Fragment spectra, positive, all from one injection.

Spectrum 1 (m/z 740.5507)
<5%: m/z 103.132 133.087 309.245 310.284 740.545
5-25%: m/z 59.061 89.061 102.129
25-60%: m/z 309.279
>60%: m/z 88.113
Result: The ion is C38H78NO12+. (p = 0.98). Retention 307 s.
Assigned peaks: 309.279: C20H37O2+; 89.061: C4H9O2+

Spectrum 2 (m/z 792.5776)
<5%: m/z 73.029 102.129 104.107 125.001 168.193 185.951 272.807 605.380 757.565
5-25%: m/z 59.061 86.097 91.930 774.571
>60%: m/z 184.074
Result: [M+H]+ of PC 34:1;O2, C42H82NO10P. (p = 0.92). Retention 307 s.
Assigned peaks: 774.571: C42H81NO9P+ (H2O lost); 125.001: C2H6O4P+; 102.129: C6H16N+; 86.097: C5H12N+

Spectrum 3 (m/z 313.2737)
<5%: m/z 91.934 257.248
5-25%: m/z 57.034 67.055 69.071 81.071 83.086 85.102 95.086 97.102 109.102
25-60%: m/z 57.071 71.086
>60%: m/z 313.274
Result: The ion is C19H37O3+. Likely class: Glycerolipids. (p = 1.00). Retention 312 s.
Assigned peaks: 313.274: precursor; 257.248: C16H33O2+ (C3H4O lost); 109.102: C8H13+; 97.102: C7H13+; 95.086: C7H11+; 85.102: C6H13+; 83.086: C6H11+; 81.071: C6H9+; 71.086: C5H11+; 69.071: C5H9+; 67.055: C5H7+; 57.071: C4H9+; 57.034: C3H5O+

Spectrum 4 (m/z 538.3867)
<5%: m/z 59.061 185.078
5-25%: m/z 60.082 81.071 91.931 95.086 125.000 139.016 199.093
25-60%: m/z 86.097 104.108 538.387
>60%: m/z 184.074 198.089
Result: [M+H]+ of LPC 19:0, C27H56NO7P (rule-based lipid annotation). Retention 314 s.
Assigned peaks: 538.387: precursor; 198.089: C6H17NO4P+; 139.016: C3H8O4P+; 125.000: C2H6O4P+; 104.108: C5H14NO+; 95.086: C7H11+; 86.097: C5H12N+; 81.071: C6H9+; 60.082: C3H10N+

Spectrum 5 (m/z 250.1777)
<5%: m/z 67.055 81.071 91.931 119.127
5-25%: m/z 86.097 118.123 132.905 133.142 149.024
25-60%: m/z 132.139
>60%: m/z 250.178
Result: The ion is C13H25NNaO2+. This ion alone may not settle the call. (p = 0.94). Retention 314 s.
Assigned peaks: 250.178: precursor; 132.139: C7H18NO+; 118.123: C6H16NO+; 86.097: C5H12N+

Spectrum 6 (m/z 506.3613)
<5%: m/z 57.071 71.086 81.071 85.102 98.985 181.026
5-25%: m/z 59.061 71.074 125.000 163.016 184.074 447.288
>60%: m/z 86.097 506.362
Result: The ion is C26H53NO6P+. Likely class: Glycerophospholipids. (p = 1.00). Retention 318 s.
Assigned peaks: 506.362: precursor; 447.288: C23H44O6P+ (C3H9N lost); 181.026: C5H10O5P+; 163.016: C5H8O4P+; 125.000: C2H6O4P+; 86.097: C5H12N+; 85.102: C6H13+; 71.086: C5H11+; 57.071: C4H9+

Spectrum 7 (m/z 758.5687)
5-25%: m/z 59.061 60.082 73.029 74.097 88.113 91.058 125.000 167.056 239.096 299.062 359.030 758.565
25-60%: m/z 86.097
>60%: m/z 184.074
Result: Lipid: PC 34:2 (C42H80NO8P, [M+H]+). Retention 326 s.
Assigned peaks: 758.565: precursor; 125.000: C2H6O4P+; 88.113: C5H14N+; 86.097: C5H12N+; 74.097: C4H12N+; 73.029: C3H5O2+; 60.082: C3H10N+

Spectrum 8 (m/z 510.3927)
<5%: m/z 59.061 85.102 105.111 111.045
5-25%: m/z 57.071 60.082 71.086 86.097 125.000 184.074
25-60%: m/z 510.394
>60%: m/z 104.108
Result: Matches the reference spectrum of LPC O-18:0: C26H56NO6P, ion [M+H]+. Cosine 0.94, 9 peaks. Retention 331 s.
Assigned peaks: 510.394: precursor; 125.000: C2H6O4P+; 104.108: C5H14NO+; 86.097: C5H12N+; 85.102: C6H13+; 71.086: C5H11+; 60.082: C3H10N+; 57.071: C4H9+

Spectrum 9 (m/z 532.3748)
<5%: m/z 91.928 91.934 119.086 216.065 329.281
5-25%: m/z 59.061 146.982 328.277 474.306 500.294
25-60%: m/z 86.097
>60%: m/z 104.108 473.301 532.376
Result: Level 3: C26H56NO6P | [M+Na]+ | LPC O-18:0 or isomer. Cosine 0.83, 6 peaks. Retention 333 s.
Assigned peaks: 532.376: precursor; 473.301: C23H47NaO6P+ (C3H9N lost); 146.982: C2H5NaO4P+; 104.108: C5H14NO+; 86.097: C5H12N+

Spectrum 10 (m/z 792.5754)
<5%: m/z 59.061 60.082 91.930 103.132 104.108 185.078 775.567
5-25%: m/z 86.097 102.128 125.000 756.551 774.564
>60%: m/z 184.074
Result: [M+H]+ of PC 34:1;O2, C42H82NO10P. (p = 0.94). Retention 333 s.
Assigned peaks: 774.564: C42H81NO9P+ (H2O lost); 125.000: C2H6O4P+; 102.128: C6H16N+; 86.097: C5H12N+

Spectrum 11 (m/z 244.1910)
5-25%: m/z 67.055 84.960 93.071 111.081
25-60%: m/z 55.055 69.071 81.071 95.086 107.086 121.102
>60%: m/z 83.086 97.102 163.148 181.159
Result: The ion is C13H26NO3+. (p = 1.00). Retention 333 s.
Assigned peaks: 181.159: C12H21O+ (CH5NO2 lost); 163.148: C12H19+ (CH7NO3 lost); 121.102: C9H13+; 111.081: C7H11O+; 107.086: C8H11+; 97.102: C7H13+; 95.086: C7H11+; 93.071: C7H9+; 83.086: C6H11+; 81.071: C6H9+; 69.071: C5H9+; 67.055: C5H7+; 55.055: C4H7+

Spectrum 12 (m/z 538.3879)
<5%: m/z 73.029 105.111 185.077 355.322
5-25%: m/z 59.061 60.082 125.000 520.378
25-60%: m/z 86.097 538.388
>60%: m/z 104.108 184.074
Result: lysophosphatidylcholine; LPC 19:0; C27H56NO7P; [M+H]+. Retention 334 s.
Assigned peaks: 538.388: precursor; 520.378: C27H55NO6P+ (H2O lost); 125.000: C2H6O4P+; 104.108: C5H14NO+; 86.097: C5H12N+; 60.082: C3H10N+

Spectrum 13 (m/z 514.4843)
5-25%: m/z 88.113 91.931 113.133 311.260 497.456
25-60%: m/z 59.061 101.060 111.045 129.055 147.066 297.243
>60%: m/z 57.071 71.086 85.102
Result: Likely formula C31H60O4 ([M+NH4]+, ion C31H64NO4+). (p = 0.99). Retention 336 s.
Ranked candidates for C31H60O4 [M+NH4]+: 1-O-dodecyl 6-O-tridecyl hexanedioate, CCCCCCCCCCCCCOC(=O)CCCCC(=O)OCCCCCCCCCCCC 0.11; CC(C)CCCCCCCCCCOC(=O)CCCCC(=O)OCCCCCCCCCC(C)C (in silico) 0.04; other 0.85
Assigned peaks: 497.456: C31H61O4+ (NH3 lost); 147.066: C6H11O4+; 129.055: C6H9O3+; 113.133: C8H17+; 111.045: C6H7O2+; 101.060: C5H9O2+; 85.102: C6H13+; 71.086: C5H11+; 57.071: C4H9+

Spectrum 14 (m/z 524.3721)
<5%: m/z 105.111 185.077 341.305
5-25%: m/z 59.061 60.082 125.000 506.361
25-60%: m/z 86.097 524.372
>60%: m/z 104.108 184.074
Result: lysophosphatidylcholine; LPC 18:0; C26H54NO7P; [M+H]+. Retention 337 s.
Assigned peaks: 524.372: precursor; 506.361: C26H53NO6P+ (H2O lost); 125.000: C2H6O4P+; 104.108: C5H14NO+; 86.097: C5H12N+; 60.082: C3H10N+

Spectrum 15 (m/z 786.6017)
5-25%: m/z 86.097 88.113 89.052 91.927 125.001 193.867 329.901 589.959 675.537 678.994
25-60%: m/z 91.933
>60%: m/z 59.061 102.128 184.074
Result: Lipid: PC 36:2 (C44H84NO8P, [M+H]+). Retention 339 s.
Assigned peaks: 675.537: C38H76O7P+; 125.001: C2H6O4P+; 102.128: C6H16N+; 88.113: C5H14N+; 86.097: C5H12N+

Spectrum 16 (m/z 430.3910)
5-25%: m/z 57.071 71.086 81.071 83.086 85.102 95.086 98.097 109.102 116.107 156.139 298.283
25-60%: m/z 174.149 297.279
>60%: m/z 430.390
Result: Likely formula C25H51NO4 ([M+H]+, ion C25H52NO4+). (p = 0.96). Retention 342 s.
Ranked candidates for C25H51NO4 [M+H]+: CCCCCCCCCCCCCCCC(=O)OC(C)CN(CC(C)O)CC(C)O (in silico) 0.19; other 0.81
Assigned peaks: 430.390: precursor; 297.279: C19H37O2+; 174.149: C9H20NO2+; 156.139: C9H18NO+; 116.107: C6H14NO+; 109.102: C8H13+; 98.097: C6H12N+; 95.086: C7H11+; 85.102: C6H13+; 83.086: C6H11+; 81.071: C6H9+; 71.086: C5H11+; 57.071: C4H9+

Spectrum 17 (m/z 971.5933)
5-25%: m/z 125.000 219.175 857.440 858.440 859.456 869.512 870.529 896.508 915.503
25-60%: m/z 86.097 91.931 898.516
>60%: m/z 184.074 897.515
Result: Unassigned. Retention 361 s.

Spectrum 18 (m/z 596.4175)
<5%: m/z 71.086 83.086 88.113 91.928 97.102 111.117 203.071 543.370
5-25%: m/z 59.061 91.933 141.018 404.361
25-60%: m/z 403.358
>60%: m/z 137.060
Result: Likely formula C33H54O8 ([M+NH4]+, ion C33H58NO8+). (p = 0.97). Retention 369 s.
Assigned peaks: 543.370: C33H51O6+ (2 H2O + NH3 lost); 403.358: C27H47O2+; 141.018: C6H5O4+; 137.060: C8H9O2+; 111.117: C8H15+; 83.086: C6H11+; 71.086: C5H11+

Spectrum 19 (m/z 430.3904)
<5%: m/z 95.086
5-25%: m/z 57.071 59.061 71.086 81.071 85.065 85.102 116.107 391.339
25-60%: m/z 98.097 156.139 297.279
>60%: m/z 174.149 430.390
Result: Likely formula C25H51NO4 ([M+H]+, ion C25H52NO4+). (p = 0.97). Retention 370 s.
Ranked candidates for C25H51NO4 [M+H]+: CCCCCCCCCCCCCCCC(=O)OC(C)CN(CC(C)O)CC(C)O (in silico) 0.19; other 0.81
Assigned peaks: 430.390: precursor; 297.279: C19H37O2+; 174.149: C9H20NO2+; 156.139: C9H18NO+; 116.107: C6H14NO+; 98.097: C6H12N+; 95.086: C7H11+; 85.102: C6H13+; 85.065: C5H9O+; 81.071: C6H9+; 71.086: C5H11+; 57.071: C4H9+

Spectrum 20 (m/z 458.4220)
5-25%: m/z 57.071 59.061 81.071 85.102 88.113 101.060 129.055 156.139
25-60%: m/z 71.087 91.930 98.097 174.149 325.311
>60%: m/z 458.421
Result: The ion is C27H56NO4+. (p = 0.97). Retention 387 s.
Ranked candidates for C27H55NO4 [M+H]+: CCCCCCCCCCCCCCCCCC(=O)OC(C)CN(CC(C)O)CC(C)O (in silico) 0.12; other 0.88
Assigned peaks: 458.421: precursor; 325.311: C21H41O2+; 174.149: C9H20NO2+; 156.139: C9H18NO+; 129.055: C6H9O3+; 101.060: C5H9O2+; 98.097: C6H12N+; 88.113: C5H14N+; 85.102: C6H13+; 81.071: C6H9+; 71.087: C5H11+; 57.071: C4H9+

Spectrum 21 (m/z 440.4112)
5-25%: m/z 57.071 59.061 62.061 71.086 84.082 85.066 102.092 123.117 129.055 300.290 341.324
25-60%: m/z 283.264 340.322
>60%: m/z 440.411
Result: Likely formula C27H53NO3 ([M+H]+, ion C27H54NO3+). (p = 0.95). Retention 391 s.
Ranked candidates for C27H53NO3 [M+H]+: CCCCCCCCCCCCCCCC(=O)OCCN1C(C)(C)CC(O)CC1(C)C (in silico) 0.20; other 0.80
Assigned peaks: 440.411: precursor; 340.322: C21H42NO2+; 300.290: C18H38NO2+; 283.264: C18H35O2+; 129.055: C6H9O3+; 123.117: C9H15+; 102.092: C5H12NO+; 85.066: C5H9O+; 84.082: C5H10N+; 71.086: C5H11+; 62.061: C2H8NO+; 57.071: C4H9+

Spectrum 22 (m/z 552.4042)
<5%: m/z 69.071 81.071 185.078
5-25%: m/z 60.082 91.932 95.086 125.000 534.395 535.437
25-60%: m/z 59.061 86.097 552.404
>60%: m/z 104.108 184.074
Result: [M+H]+ of LPC 20:0, C28H58NO7P (rule-based lipid annotation). Retention 394 s.
Assigned peaks: 552.404: precursor; 534.395: C28H57NO6P+ (H2O lost); 125.000: C2H6O4P+; 104.108: C5H14NO+; 95.086: C7H11+; 86.097: C5H12N+; 81.071: C6H9+; 69.071: C5H9+; 60.082: C3H10N+

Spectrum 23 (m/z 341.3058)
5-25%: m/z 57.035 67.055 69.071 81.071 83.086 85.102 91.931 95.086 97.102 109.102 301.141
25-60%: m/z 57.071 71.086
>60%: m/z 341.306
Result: [M+H-H2O]+ of MG 18:0, C21H42O4. (p = 0.91). Retention 396 s.
Assigned peaks: 341.306: precursor; 109.102: C8H13+; 97.102: C7H13+; 95.086: C7H11+; 85.102: C6H13+; 83.086: C6H11+; 81.071: C6H9+; 71.086: C5H11+; 69.071: C5H9+; 67.055: C5H7+; 57.071: C4H9+; 57.035: C3H5O+

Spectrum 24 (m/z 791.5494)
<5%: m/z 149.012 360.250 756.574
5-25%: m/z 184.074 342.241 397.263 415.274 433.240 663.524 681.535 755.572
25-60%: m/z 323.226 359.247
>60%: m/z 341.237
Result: Unknown. Retention 397 s.

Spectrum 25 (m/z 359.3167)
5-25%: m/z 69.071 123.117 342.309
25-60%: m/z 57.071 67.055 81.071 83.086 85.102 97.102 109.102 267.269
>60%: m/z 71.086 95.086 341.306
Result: MG 18:0, C21H42O4, [M+H]+ (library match). Retention 398 s.
Assigned peaks: 341.306: C21H41O3+ (H2O lost); 267.269: C18H35O+ (C3H8O3 lost); 123.117: C9H15+; 109.102: C8H13+; 97.102: C7H13+; 95.086: C7H11+; 85.102: C6H13+; 83.086: C6H11+; 81.071: C6H9+; 71.086: C5H11+; 69.071: C5H9+; 67.055: C5H7+; 57.071: C4H9+

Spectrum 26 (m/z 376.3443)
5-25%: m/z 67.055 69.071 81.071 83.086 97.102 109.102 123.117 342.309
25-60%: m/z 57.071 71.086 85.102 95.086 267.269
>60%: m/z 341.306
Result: Tentative: MG 18:0 (C21H42O4, [M+NH4]+). Retention 399 s.
Assigned peaks: 341.306: C21H41O3+ (H2O + NH3 lost); 267.269: C18H35O+; 123.117: C9H15+; 109.102: C8H13+; 97.102: C7H13+; 95.086: C7H11+; 85.102: C6H13+; 83.086: C6H11+; 81.071: C6H9+; 71.086: C5H11+

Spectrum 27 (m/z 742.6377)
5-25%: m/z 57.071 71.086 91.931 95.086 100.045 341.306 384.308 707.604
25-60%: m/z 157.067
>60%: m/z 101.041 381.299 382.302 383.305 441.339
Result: Precursor ion composition C47H84NO5+; no structure assigned. Retention 399 s.
Assigned peaks: 707.604: C47H79O4+ (H2O + NH3 lost); 441.339: C29H45O3+; 341.306: C21H41O3+; 157.067: C11H9O+; 95.086: C7H11+; 71.086: C5H11+; 57.071: C4H9+

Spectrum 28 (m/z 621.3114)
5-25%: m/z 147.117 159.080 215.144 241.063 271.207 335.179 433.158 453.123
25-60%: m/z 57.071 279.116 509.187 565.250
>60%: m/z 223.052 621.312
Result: The ion is C33H51O7P2+. (p = 0.98). Retention 401 s.
Assigned peaks: 621.312: precursor; 565.250: C29H43O7P2+ (C4H8 lost); 509.187: C25H35O7P2+; 453.123: C21H27O7P2+; 433.158: C19H31O7P2+; 271.207: C19H27O+; 241.063: C11H14O4P+; 215.144: C15H19O+; 159.080: C11H11O+; 147.117: C11H15+; 57.071: C4H9+

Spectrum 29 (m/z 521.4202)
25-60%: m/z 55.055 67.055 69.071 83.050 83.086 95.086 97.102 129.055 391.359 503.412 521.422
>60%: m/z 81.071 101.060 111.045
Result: Level 4: C32H57O5+. Retention 407 s.
Assigned peaks: 521.422: precursor; 503.412: C32H55O4+ (H2O lost); 391.359: C26H47O2+; 129.055: C6H9O3+; 111.045: C6H7O2+; 101.060: C5H9O2+; 97.102: C7H13+; 95.086: C7H11+; 83.086: C6H11+; 83.050: C5H7O+; 81.071: C6H9+; 69.071: C5H9+; 67.055: C5H7+; 55.055: C4H7+

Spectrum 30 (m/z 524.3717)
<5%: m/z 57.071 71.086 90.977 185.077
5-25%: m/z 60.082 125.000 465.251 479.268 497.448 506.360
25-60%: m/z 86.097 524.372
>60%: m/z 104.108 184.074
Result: lysophosphatidylcholine; LPC 18:0; C26H54NO7P; [M+H]+. Retention 407 s.
Assigned peaks: 524.372: precursor; 506.360: C26H53NO6P+ (H2O lost); 125.000: C2H6O4P+; 104.108: C5H14NO+; 86.097: C5H12N+; 60.082: C3H10N+

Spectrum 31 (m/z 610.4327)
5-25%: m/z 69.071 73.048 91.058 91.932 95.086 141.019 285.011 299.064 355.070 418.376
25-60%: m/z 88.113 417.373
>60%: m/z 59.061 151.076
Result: The ion is C34H60NO8+. (p = 0.99). Retention 408 s.
Assigned peaks: 417.373: C28H49O2+; 151.076: C9H11O2+; 141.019: C6H5O4+; 95.086: C7H11+; 69.071: C5H9+

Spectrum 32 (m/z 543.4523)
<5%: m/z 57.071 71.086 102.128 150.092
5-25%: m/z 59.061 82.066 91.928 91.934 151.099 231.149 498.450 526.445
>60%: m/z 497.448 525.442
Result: C34H59N2O3+ fits the precursor and fragments; [M+H]+ of C34H58N2O3. Structure not assigned. Retention 408 s.
Assigned peaks: 525.442: C34H57N2O2+ (H2O lost); 497.448: C33H57N2O+ (CH2O2 lost); 231.149: C14H19N2O+; 150.092: C9H12NO+; 102.128: C6H16N+; 82.066: C5H8N+; 71.086: C5H11+; 59.061: C2H7N2+; 57.071: C4H9+

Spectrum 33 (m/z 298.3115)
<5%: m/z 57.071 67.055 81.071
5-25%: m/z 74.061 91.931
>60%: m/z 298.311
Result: The ion is C19H40NO+. (p = 0.96). Retention 420 s.
Assigned peaks: 298.311: precursor; 81.071: C6H9+; 74.061: C3H8NO+; 67.055: C5H7+; 57.071: C4H9+

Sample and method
Source: Homo sapiens
Acquired on: Q-Exactive
Preparation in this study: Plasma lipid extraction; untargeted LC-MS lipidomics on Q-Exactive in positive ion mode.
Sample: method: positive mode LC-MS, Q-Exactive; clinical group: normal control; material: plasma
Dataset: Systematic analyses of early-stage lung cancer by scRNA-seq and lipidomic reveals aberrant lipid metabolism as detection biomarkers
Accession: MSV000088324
